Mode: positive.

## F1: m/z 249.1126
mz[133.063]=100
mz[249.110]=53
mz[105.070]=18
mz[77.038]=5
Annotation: Ion formula C14H17O4+; adduct and structure open. (p = 1.00). tR 1.3 min.
Peak formulas, by exact mass: 249.110 precursor; 133.063 C9H9O+; 105.070 C8H9+; 77.038 C6H5+

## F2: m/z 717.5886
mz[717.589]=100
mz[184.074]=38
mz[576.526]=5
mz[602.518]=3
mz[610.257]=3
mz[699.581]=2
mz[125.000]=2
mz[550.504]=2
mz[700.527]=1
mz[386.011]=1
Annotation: SM 35:1;O2, C40H81N2O6P, [M+H]+; sphingomyelin by its class-specific fragments. tR 5.9 min.
Peak formulas, by exact mass: 717.589 precursor; 699.581 C40H80N2O5P+ (loss of H2O); 550.504 C38H64NO+; 184.074 C5H15NO4P+

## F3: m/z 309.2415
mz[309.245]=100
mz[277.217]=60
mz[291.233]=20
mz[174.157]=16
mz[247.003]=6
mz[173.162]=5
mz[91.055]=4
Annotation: Formula C19H32O3 ([M+H]+), rings plus double bonds: 4. No structure assigned. tR 1.8 min.
Peak formulas, by exact mass: 309.245 precursor; 291.233 C19H31O2+ (loss of H2O); 277.217 C18H29O2+ (loss of CH4O); 91.055 C7H7+

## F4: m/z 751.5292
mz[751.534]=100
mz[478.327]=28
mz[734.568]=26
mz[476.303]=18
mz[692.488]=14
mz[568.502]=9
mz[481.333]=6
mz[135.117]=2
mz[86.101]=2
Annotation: Unknown. tR 5.9 min.

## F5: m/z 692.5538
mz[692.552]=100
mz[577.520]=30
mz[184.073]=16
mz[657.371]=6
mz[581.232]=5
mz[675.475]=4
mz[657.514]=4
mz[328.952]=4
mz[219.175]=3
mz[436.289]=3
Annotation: ether phosphatidylcholine; PC O-30:0; C38H78NO7P; [M+H]+. tR 6.2 min.
Peak formulas, by exact mass: 692.552 precursor; 577.520 C37H69O4+; 219.175 C15H23O+; 184.073 C5H15NO4P+

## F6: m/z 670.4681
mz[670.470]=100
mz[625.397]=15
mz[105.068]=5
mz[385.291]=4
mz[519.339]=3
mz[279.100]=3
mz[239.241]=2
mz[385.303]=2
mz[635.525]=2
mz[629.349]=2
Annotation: Unassigned. tR 4.8 min.

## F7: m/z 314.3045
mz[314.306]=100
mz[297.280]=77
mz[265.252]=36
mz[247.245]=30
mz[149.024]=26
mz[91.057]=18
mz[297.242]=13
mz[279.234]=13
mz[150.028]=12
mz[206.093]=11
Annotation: Ion formula C19H40NO2+; adduct and structure open. (p = 1.00). tR 4.7 min.
Peak formulas, by exact mass: 314.306 precursor; 297.280 C19H37O2+ (loss of NH3); 265.252 C18H33O+ (loss of CH7NO); 247.245 C18H31+ (loss of CH9NO2)

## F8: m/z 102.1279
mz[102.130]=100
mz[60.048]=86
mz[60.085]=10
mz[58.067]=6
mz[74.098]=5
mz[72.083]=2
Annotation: No annotation. tR 2.9 min.

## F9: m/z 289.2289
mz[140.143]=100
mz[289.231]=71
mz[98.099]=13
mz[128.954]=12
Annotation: [M+H]+ of C18H28N2O: Bupivacaine, CCCCN1CCCCC1C(=O)Nc1c(C)cccc1C. Likely class: Carboxylic acids and derivatives. (p = 0.97). tR 1.2 min.
Ranked candidates for C18H28N2O [M+H]+: Bupivacaine, CCCCN1CCCCC1C(=O)Nc1c(C)cccc1C (0.97); none of these (0.03)
Peak formulas, by exact mass: 289.231 precursor; 140.143 C9H18N+ (*C1CCCCN1CCCC)

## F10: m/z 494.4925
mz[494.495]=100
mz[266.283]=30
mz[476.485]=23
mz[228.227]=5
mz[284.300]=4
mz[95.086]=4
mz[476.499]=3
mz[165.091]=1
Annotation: Ion formula C32H64NO2+; adduct and structure open. (p = 1.00). tR 6.2 min.
Peak formulas, by exact mass: 494.495 precursor; 476.485 C32H62NO+ (loss of H2O); 266.283 C18H36N+; 95.086 C7H11+

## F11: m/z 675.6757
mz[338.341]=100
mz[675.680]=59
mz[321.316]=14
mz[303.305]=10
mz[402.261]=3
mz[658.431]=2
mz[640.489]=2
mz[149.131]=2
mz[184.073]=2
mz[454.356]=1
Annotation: Ion formula C44H87N2O2+; adduct and structure open. Likely class: Fatty Acyls. (p = 0.98). tR 4.4 min.
Peak formulas, by exact mass: 675.680 precursor; 338.341 C22H44NO+; 321.316 C22H41O+; 303.305 C22H39+

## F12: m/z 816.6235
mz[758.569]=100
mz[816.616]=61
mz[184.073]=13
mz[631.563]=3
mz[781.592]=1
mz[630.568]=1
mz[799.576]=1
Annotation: Not annotated. tR 6.1 min.

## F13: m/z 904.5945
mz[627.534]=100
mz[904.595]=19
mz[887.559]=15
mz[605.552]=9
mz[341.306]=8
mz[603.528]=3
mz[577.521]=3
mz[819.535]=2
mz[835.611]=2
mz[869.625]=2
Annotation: Lipid: PI 38:4 (C47H83O13P, [M+NH4]+). tR 5.9 min.
Peak formulas, by exact mass: 904.595 precursor; 887.559 C47H84O13P+ (loss of NH3); 627.534 C41H71O4+; 605.552 C39H73O4+; 341.306 C21H41O3+

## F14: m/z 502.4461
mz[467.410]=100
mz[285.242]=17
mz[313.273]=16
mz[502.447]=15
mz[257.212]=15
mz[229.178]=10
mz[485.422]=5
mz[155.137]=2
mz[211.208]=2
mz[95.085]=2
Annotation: C29H60NO5+; most likely C29H56O5 as [M+NH4]+. No structure assigned. Likely class: Glycerolipids. (p = 0.99). tR 6.0 min.
Peak formulas, by exact mass: 502.447 precursor; 485.422 C29H57O5+ (loss of NH3); 467.410 C29H55O4+ (loss of H2O + NH3); 313.273 C19H37O3+; 285.242 C17H33O3+; 257.212 C15H29O3+

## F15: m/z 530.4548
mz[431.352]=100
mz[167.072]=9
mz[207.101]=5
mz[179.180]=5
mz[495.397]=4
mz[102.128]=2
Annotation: Ion formula C34H60NO3+; adduct and structure open. (p = 0.97). tR 5.3 min.
Peak formulas, by exact mass: 431.352 C28H47O3+ (loss of C6H13N); 207.101 C12H15O3+; 179.180 C13H23+; 167.072 C9H11O3+

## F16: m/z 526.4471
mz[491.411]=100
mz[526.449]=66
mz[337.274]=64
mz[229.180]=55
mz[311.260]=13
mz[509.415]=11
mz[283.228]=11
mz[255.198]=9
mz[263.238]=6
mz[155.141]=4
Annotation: [M+NH4]+ of DG 10:0_18:2, C31H56O5 (rule-based lipid annotation). tR 5.5 min.
Peak formulas, by exact mass: 526.449 precursor; 491.411 C31H55O4+ (loss of H2O + NH3); 337.274 C21H37O3+; 311.260 C19H35O3+; 283.228 C17H31O3+; 263.238 C18H31O+; 255.198 C15H27O3+; 229.180 C13H25O3+

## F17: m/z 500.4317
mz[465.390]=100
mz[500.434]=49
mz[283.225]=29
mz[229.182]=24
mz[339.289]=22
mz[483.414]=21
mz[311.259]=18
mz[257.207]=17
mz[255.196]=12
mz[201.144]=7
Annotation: diacylglycerol; DG 26:1; C29H54O5; [M+NH4]+. tR 5.4 min.
Peak formulas, by exact mass: 500.434 precursor; 465.390 C29H53O4+ (loss of H2O + NH3); 339.289 C21H39O3+; 311.259 C19H35O3+; 283.225 C17H31O3+; 255.196 C15H27O3+; 229.182 C13H25O3+

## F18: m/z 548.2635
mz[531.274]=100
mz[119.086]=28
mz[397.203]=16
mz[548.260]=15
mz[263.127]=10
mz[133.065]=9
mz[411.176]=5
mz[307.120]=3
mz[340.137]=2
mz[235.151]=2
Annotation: Unknown. tR 2.8 min.

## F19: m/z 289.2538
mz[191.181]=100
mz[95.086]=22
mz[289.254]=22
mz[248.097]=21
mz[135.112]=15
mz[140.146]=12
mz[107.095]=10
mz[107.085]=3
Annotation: Ion formula C20H33O+; adduct and structure open. (p = 1.00). tR 2.1 min.
Peak formulas, by exact mass: 289.254 precursor; 191.181 C14H23+ (loss of C6H10O); 95.086 C7H11+

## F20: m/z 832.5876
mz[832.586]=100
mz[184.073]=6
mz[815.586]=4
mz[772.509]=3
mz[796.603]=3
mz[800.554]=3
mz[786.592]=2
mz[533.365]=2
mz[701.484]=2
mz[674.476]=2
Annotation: Lipid: PC 40:7 (C48H82NO8P, [M+H]+). Only the total of carbons and double bonds is known. tR 5.9 min.
Peak formulas, by exact mass: 832.586 precursor; 800.554 C47H79NO7P+ (loss of CH4O); 674.476 C36H69NO8P+; 533.365 C28H54O7P+; 184.073 C5H15NO4P+

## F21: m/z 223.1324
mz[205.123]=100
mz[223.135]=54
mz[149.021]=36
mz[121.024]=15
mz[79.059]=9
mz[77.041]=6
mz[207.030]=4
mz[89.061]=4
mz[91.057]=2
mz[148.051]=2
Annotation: C13H19O3+; most likely C13H18O3 as [M+H]+. No structure assigned. (p = 0.93). tR 3.7 min.
Ranked candidates for C13H18O3 [M+H]+: 1-Hydroxyibuprofen, CC(C(=O)O)c1ccc(C(O)C(C)C)cc1 (0.08); 2-hydroxy-3,5-di(propan-2-yl)benzoic acid, CC(C)c1cc(C(=O)O)c(O)c(C(C)C)c1 (0.05); none of these (0.87)
Peak formulas, by exact mass: 223.135 precursor; 205.123 C13H17O2+ (loss of H2O)

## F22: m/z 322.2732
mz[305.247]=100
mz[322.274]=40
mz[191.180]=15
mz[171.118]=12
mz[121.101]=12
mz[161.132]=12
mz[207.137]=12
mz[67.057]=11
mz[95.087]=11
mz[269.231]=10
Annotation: Ion formula C20H36NO2+; adduct and structure open. (p = 1.00). tR 2.2 min.
Peak formulas, by exact mass: 322.274 precursor; 305.247 C20H33O2+ (loss of NH3); 207.137 C13H19O2+; 191.180 C14H23+; 171.118 C13H15+; 161.132 C12H17+; 121.101 C9H13+; 95.087 C7H11+

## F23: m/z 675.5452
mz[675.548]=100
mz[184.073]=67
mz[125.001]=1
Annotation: C37H76N2O6P+; most likely C37H75N2O6P as [M+H]+. No structure assigned. Likely class: Sphingolipids. (p = 0.98). tR 5.0 min.
Peak formulas, by exact mass: 675.548 precursor; 184.073 C5H15NO4P+

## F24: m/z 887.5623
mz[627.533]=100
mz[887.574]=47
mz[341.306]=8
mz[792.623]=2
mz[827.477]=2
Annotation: C47H84O13P+; most likely C47H83O13P as [M+H]+. No structure assigned. Likely class: Glycerophospholipids. (p = 0.93). tR 5.9 min.
Peak formulas, by exact mass: 887.574 precursor; 341.306 C21H41O3+

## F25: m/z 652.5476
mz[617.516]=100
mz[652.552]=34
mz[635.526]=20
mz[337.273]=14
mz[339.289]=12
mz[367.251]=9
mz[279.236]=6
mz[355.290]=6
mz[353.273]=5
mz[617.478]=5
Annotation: C39H74NO6+; most likely C39H70O6 as [M+NH4]+. No structure assigned. Likely class: Glycerolipids. (p = 0.96). tR 6.2 min.
Peak formulas, by exact mass: 652.552 precursor; 635.526 C39H71O6+ (loss of NH3); 617.516 C39H69O5+ (loss of H2O + NH3); 367.251 C21H35O5+; 339.289 C21H39O3+; 337.273 C21H37O3+

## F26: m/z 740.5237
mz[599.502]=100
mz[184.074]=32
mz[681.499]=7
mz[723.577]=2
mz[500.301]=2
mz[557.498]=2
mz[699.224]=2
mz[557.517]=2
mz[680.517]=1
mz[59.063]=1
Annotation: Ion formula C41H75NO8P+; adduct and structure open. Likely class: Glycerophospholipids. (p = 0.99). tR 5.9 min.
Peak formulas, by exact mass: 599.502 C39H67O4+; 184.074 C5H15NO4P+

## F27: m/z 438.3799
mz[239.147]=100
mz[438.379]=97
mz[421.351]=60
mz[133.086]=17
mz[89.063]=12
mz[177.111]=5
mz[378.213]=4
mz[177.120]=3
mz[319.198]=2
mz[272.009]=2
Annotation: C23H52NO6+; most likely C23H48O6 as [M+NH4]+. No structure assigned. Likely class: Organooxygen compounds. (p = 0.97). tR 2.1 min.
Ranked candidates for C23H48O6 [M+NH4]+: 2-[2-[2-[2-(2-tridecoxyethoxy)ethoxy]ethoxy]ethoxy]ethanol, CCCCCCCCCCCCCOCCOCCOCCOCCOCCO (0.20); CCCCCCCCCCCC(C)OCCOCCOCCOCCOCCO (in silico) (0.08); CC(C)CC(C)CCCC(C)CCOCCOCCOCCOCCOCCO (0.03); none of these (0.69)
Peak formulas, by exact mass: 438.379 precursor; 421.351 C23H49O6+ (loss of NH3); 239.147 C10H23O6+

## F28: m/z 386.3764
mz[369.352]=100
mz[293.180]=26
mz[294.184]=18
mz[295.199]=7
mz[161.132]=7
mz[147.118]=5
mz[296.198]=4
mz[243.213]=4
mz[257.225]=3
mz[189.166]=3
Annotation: Ion formula C27H48N+; adduct and structure open. Likely class: Steroids and steroid derivatives. (p = 1.00). tR 5.9 min.
Peak formulas, by exact mass: 369.352 C27H45+ (loss of NH3); 161.132 C12H17+; 147.118 C11H15+

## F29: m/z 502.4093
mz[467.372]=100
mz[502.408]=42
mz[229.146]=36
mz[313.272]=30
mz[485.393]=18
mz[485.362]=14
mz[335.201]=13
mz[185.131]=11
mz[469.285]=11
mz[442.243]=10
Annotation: Ion formula C28H56NO6+; adduct and structure open. Likely class: Glycerolipids. (p = 0.99). tR 3.7 min.
Peak formulas, by exact mass: 502.408 precursor; 467.372 C28H51O5+ (loss of H2O + NH3); 313.272 C19H37O3+; 185.131 C14H17+

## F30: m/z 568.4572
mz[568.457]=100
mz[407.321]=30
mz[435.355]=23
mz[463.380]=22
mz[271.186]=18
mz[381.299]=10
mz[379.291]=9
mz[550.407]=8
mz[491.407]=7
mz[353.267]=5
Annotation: Ion formula C33H62NO6+; adduct and structure open. Likely class: Glycerolipids. (p = 0.93). tR 6.2 min.
Peak formulas, by exact mass: 568.457 precursor; 491.407 C31H55O4+ (loss of C2H7NO2); 463.380 C29H51O4+; 407.321 C25H43O4+; 381.299 C23H41O4+; 353.267 C21H37O4+

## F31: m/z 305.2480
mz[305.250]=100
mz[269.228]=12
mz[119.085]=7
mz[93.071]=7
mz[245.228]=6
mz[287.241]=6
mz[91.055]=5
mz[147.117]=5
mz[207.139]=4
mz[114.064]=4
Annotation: Ion formula C20H33O2+; adduct and structure open. (p = 1.00). tR 2.2 min.
Peak formulas, by exact mass: 305.250 precursor; 269.228 C20H29+ (loss of 2 H2O); 245.228 C18H29+ (loss of C2H4O2); 207.139 C13H19O2+ (loss of C7H14); 147.117 C11H15+; 119.085 C9H11+; 93.071 C7H9+; 91.055 C7H7+

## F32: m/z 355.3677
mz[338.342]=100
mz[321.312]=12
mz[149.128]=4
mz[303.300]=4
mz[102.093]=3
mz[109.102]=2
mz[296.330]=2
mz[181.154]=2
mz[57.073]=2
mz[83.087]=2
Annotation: Ion formula C22H47N2O+; adduct and structure open. (p = 0.97). tR 4.4 min.
Peak formulas, by exact mass: 338.342 C22H44NO+ (loss of NH3)

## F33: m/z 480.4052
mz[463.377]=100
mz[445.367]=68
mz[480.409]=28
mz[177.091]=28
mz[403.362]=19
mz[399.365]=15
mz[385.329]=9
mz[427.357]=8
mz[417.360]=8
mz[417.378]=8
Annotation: C29H54NO4+; most likely C29H50O4 as [M+NH4]+. No structure assigned. (p = 0.96). tR 5.3 min.
Ranked candidates for C29H50O4 [M+NH4]+: CC1=C(CCC(C)(O)CCCC(C)CCCC(C)CCCC(C)C)C(=O)C2(C)OC2(C)C1=O (0.16); Alpha-Tocospiro A, CC(=O)C1(O)C(C)=C(C)C(=O)C12CCC(C)(CCCC(C)CCCC(C)CCCC(C)C)O2 (0.15); CC1=C(C)C(=O)C2(CCC(C)(O)CCCC(C)CCCC(C)CCCC(C)C)OC2(C)C1=O (0.10); CC1=C2CCC(C)(CCCC(C)CCCC(C)CCCC(C)C)OC23OC3(C)C(C)(O)C1=O (0.07); CC(=O)C12OC(C)(CCCC(C)CCCC(C)CCCC(C)C)CCC1(O)C(=O)C(C)=C2C (0.05); none of these (0.47)
Peak formulas, by exact mass: 480.409 precursor; 463.377 C29H51O4+ (loss of NH3); 445.367 C29H49O3+ (loss of H2O + NH3); 427.357 C29H47O2+ (loss of 2 H2O + NH3); 417.378 C28H49O2+ (loss of CH5NO2); 399.365 C28H47O+ (loss of CH7NO3); 385.329 C23H45O4+ (loss of C6H9N); 177.091 C11H13O2+

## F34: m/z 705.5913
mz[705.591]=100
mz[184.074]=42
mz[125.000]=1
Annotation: Ion formula C39H82N2O6P+; adduct and structure open. Likely class: Sphingolipids. (p = 1.00). tR 5.9 min.
Peak formulas, by exact mass: 705.591 precursor; 184.074 C5H15NO4P+

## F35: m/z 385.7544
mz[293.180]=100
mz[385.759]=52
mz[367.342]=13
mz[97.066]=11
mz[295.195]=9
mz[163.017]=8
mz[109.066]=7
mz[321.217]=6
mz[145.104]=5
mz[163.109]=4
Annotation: No annotation. tR 5.8 min.

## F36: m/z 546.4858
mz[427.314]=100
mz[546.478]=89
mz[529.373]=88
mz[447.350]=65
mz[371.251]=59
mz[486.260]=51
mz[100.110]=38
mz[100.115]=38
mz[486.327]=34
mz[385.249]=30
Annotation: Unassigned. tR 3.6 min.

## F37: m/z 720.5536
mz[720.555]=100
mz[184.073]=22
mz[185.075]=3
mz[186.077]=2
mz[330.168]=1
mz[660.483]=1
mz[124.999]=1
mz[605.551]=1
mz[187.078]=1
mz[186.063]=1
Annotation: Lipid: PC 31:0 (C39H78NO8P, [M+H]+). tR 6.0 min.
Peak formulas, by exact mass: 720.555 precursor; 184.073 C5H15NO4P+

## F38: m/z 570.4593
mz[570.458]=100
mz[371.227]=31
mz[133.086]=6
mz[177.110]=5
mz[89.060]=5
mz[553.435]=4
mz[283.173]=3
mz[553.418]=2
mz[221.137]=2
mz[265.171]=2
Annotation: C29H64NO9+; most likely C29H60O9 as [M+NH4]+. No structure assigned. Likely class: Organooxygen compounds. (p = 0.95). tR 1.9 min.
Ranked candidates for C29H60O9 [M+NH4]+: CCCCCCCCCCCC(C)OCCOCCOCCOCCOCCOCCOCCOCCO (0.23); CCCCCCCCCCCCCOCCOCCOCCOCCOCCOCCOCCOCCO (0.06); CCCCCCC(CCCCCC)OCCOCCOCCOCCOCCOCCOCCOCCO (in silico) (0.03); none of these (0.68)
Peak formulas, by exact mass: 570.458 precursor; 553.435 C29H61O9+ (loss of NH3); 371.227 C16H35O9+; 283.173 C12H27O7+; 221.137 C10H21O5+; 133.086 C6H13O3+; 89.060 C4H9O2+

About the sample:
Sample origin: Homo sapiens
Run details: treatment: vehicle control (untreated); method: positive ion mode; material: white adipose tissue
Dataset: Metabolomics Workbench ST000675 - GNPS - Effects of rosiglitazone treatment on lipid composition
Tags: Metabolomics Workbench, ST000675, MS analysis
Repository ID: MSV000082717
